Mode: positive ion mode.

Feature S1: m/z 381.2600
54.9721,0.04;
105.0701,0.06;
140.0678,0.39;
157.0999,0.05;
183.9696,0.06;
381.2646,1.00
Unknown. It comes off at 282 s.

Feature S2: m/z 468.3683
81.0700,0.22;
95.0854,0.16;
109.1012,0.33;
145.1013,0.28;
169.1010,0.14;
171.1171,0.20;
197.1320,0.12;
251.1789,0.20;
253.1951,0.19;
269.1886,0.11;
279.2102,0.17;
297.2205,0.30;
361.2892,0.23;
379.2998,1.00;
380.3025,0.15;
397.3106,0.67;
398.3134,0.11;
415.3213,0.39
Ion C27H50NO5+, likely [M+NH4]+ of C27H46O5; structure open. It comes off at 284 s.
Annotated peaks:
  415.3213 C27H43O3+ loss of 2 H2O + NH3
  397.3106 C27H41O2+ loss of H9NO3
  379.2998 C27H39O+ loss of H11NO4
  253.1951 C19H25+
  251.1789 C19H23+
  197.1320 C15H17+
  171.1171 C13H15+
  169.1010 C13H13+
  145.1013 C11H13+
  109.1012 C8H13+
  95.0854 C7H11+
  81.0700 C6H9+

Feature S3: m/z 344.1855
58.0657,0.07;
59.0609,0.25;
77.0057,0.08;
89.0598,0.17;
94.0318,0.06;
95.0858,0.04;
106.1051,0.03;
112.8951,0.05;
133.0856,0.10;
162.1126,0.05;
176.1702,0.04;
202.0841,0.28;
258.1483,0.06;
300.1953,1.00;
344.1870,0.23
Composition C20H26NO4+; not identified further. It comes off at 285 s.
Annotated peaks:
  344.1870 precursor
  300.1953 C19H26NO2+ loss of CO2
  258.1483 C16H20NO2+ loss of C4H6O2
  162.1126 C7H16NO3+
  95.0858 C7H11+
  58.0657 C3H8N+

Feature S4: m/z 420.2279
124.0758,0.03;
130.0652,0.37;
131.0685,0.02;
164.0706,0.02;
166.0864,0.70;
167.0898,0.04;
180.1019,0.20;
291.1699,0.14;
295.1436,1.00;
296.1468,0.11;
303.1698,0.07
Best ion formula, uncertain: C25H30N3O3+. It comes off at 287 s.
Annotated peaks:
  303.1698 C17H23N2O3+
  295.1436 C18H19N2O2+
  291.1699 C16H23N2O3+
  180.1019 C10H14NO2+
  166.0864 C9H12NO2+
  130.0652 C9H8N+

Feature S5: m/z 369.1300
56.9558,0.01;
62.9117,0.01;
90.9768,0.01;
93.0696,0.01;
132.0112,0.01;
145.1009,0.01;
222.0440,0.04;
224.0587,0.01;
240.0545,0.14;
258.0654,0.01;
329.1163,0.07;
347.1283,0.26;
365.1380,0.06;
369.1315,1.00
Not annotated. It comes off at 288 s.

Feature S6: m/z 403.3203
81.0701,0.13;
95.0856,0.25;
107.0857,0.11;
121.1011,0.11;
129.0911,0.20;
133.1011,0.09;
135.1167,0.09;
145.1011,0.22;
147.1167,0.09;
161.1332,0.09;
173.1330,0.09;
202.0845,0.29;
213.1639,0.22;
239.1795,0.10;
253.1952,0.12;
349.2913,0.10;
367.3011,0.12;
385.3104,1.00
Composition C26H43O3+; not identified further. It comes off at 290 s.
Annotated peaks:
  385.3104 C26H41O2+ loss of H2O
  367.3011 C26H39O+ loss of 2 H2O
  213.1639 C16H21+
  173.1330 C13H17+
  161.1332 C12H17+
  147.1167 C11H15+
  145.1011 C11H13+
  135.1167 C10H15+
  133.1011 C10H13+
  129.0911 C7H13O2+
  121.1011 C9H13+
  107.0857 C8H11+
  95.0856 C7H11+
  81.0701 C6H9+

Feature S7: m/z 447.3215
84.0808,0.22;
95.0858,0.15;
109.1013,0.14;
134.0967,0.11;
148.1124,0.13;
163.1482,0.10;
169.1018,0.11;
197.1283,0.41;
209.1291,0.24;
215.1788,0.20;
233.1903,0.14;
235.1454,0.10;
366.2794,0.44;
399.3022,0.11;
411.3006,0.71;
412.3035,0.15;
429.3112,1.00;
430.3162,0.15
Best ion formula, uncertain: C26H43N2O4+. It comes off at 292 s.
Annotated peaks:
  429.3112 C26H41N2O3+ loss of H2O
  411.3006 C26H39N2O2+ loss of 2 H2O
  399.3022 C25H39N2O2+ loss of CH4O2
  366.2794 C25H36NO+ loss of CH7NO3
  233.1903 C16H25O+
  215.1788 C16H23+
  209.1291 C11H17N2O2+
  197.1283 C10H17N2O2+
  169.1018 C13H13+
  163.1482 C12H19+
  148.1124 C10H14N+
  134.0967 C9H12N+
  109.1013 C8H13+
  95.0858 C7H11+
  84.0808 C5H10N+

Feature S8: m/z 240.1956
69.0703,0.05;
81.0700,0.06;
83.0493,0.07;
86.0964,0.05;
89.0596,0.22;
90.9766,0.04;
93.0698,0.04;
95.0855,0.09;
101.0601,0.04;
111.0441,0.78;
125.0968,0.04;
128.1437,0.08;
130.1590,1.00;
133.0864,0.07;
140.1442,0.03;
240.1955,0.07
Ion C14H26NO2+, likely [M+H]+ of C14H25NO2; structure open. It comes off at 293 s.
Candidates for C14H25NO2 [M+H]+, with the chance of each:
  [5-[(octylamino)methyl]furan-2-yl]methanol, CCCCCCCCNCc1ccc(CO)o1 (45%)
  [5-[(dibutylamino)methyl]furan-2-yl]methanol, CCCCN(CCCC)Cc1ccc(CO)o1 (24%)
  [5-[[bis(2-methylpropyl)amino]methyl]furan-2-yl]methanol, CC(C)CN(Cc1ccc(CO)o1)CC(C)C (4%)
  not listed (27%)
Annotated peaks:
  240.1955 precursor
  130.1590 C8H20N+
  128.1437 C8H18N+
  111.0441 C6H7O2+
  101.0601 C5H9O2+
  95.0855 C7H11+
  93.0698 C7H9+
  86.0964 C5H12N+
  83.0493 C5H7O+
  81.0700 C6H9+
  69.0703 C5H9+

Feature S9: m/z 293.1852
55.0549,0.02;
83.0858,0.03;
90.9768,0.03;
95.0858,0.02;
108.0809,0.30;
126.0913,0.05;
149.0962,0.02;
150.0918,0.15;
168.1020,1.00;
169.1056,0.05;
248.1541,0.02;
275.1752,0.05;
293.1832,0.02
Composition C16H25N2O3+; not identified further. It comes off at 293 s.
Annotated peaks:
  293.1832 precursor
  275.1752 C16H23N2O2+ loss of H2O
  168.1020 C9H14NO2+
  150.0918 C9H12NO+
  126.0913 C7H12NO+
  108.0809 C7H10N+

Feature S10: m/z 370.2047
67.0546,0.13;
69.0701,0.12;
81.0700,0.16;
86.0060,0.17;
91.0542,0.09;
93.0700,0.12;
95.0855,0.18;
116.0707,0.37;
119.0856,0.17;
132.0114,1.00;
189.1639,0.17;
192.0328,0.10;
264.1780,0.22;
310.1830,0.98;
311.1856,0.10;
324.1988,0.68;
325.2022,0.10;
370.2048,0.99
Ion C19H32NO4S+, likely [M+H]+ of C19H31NO4S; structure open. Likely class: Carboxylic acids and derivatives. It comes off at 294 s.
Annotated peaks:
  370.2048 precursor
  324.1988 C18H30NO2S+ loss of CH2O2
  310.1830 C17H28NO2S+ loss of C2H4O2
  264.1780 C16H26NS+
  192.0328 C6H10NO4S+
  189.1639 C14H21+
  132.0114 C4H6NO2S+
  119.0856 C9H11+
  116.0707 C5H10NO2+
  95.0855 C7H11+
  93.0700 C7H9+
  91.0542 C7H7+
  86.0060 C3H4NS+
  81.0700 C6H9+
  69.0701 C5H9+
  67.0546 C5H7+

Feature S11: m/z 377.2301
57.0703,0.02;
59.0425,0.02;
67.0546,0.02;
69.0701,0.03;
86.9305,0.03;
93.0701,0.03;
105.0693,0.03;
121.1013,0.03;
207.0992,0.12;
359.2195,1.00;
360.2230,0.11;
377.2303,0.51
Ion C20H34NaO5+, likely [M+Na]+ of C20H34O5; structure open. It comes off at 295 s.
Annotated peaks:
  377.2303 precursor
  359.2195 C20H32NaO4+ loss of H2O
  207.0992 C10H16NaO3+

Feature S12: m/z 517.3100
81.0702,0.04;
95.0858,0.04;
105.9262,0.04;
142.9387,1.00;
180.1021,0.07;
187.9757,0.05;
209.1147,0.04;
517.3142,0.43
No confident match or formula. It comes off at 296 s.

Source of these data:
Source: Homo sapiens
Instrument: Q Exactive
Study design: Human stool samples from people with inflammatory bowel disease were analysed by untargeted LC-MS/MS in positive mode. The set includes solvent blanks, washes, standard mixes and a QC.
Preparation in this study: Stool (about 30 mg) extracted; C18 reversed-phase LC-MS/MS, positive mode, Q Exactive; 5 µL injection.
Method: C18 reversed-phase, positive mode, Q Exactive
Clinical group: inflammatory bowel disease
Material: feces
Study: SEED - Hyperbaric
